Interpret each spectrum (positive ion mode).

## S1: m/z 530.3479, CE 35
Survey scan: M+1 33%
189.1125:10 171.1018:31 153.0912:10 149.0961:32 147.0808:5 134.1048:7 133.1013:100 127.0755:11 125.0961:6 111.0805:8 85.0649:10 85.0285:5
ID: Ion formula probably C31H48NO6+. (p = 0.64). Eluted at 567 s.
Peaks: m/z 85.0285 C4H5O2+ | m/z 85.0649 C5H9O+ | m/z 111.0805 C7H11O+ | m/z 125.0961 C8H13O+ | m/z 127.0755 C7H11O2+ | m/z 133.1013 C10H13+ | m/z 147.0808 C10H11O+ | m/z 149.0961 C10H13O+ | m/z 153.0912 C9H13O2+ | m/z 171.1018 C9H15O3+ | m/z 189.1125 C9H17O4+

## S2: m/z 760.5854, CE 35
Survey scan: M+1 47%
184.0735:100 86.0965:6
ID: Ion C42H83NO8P+, likely [M+H]+ of C42H82NO8P; structure open. Likely class: Glycerophospholipids. (p = 0.94). Eluted at 566 s.
Peaks: m/z 86.0965 C5H12N+ | m/z 184.0735 C5H15NO4P+

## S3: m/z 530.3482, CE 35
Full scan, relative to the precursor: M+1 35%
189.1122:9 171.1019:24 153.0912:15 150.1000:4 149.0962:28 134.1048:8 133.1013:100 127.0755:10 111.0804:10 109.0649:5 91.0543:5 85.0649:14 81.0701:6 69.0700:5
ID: The ion is C31H48NO6+. Likely class: Benzene and substituted derivatives. (p = 0.97). Eluted at 566 s.
Peaks: m/z 69.0700 C5H9+ | m/z 81.0701 C6H9+ | m/z 85.0649 C5H9O+ | m/z 91.0543 C7H7+ | m/z 109.0649 C7H9O+ | m/z 111.0804 C7H11O+ | m/z 127.0755 C7H11O2+ | m/z 133.1013 C10H13+ | m/z 149.0962 C10H13O+ | m/z 153.0912 C9H13O2+ | m/z 171.1019 C9H15O3+ | m/z 189.1122 C9H17O4+

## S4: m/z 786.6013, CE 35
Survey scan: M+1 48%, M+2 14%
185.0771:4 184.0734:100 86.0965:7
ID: Level 3: PC 36:2 | C44H84NO8P | [M+H]+. Eluted at 566 s.
Peaks: m/z 86.0965 C5H12N+ | m/z 184.0734 C5H15NO4P+

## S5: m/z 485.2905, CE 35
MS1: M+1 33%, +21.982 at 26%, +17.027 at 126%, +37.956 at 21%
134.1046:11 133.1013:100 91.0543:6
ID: C29H40O6, [M+H]+: CCCc1ccc(C2OC(C(O)CO)C3OC(c4ccc(CCC)cc4)OC(CCC)C3O2)cc1 or an isomer (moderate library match). (Benzenoids / Benzene and substituted derivatives). Eluted at 566 s.
Peaks: m/z 91.0543 C7H7+ | m/z 133.1013 C10H13+

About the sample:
Mass spectrometer: Thermo Orbitrap Exploris 480
Study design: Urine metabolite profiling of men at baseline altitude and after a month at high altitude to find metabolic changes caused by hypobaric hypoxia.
Run type: pooled QC
This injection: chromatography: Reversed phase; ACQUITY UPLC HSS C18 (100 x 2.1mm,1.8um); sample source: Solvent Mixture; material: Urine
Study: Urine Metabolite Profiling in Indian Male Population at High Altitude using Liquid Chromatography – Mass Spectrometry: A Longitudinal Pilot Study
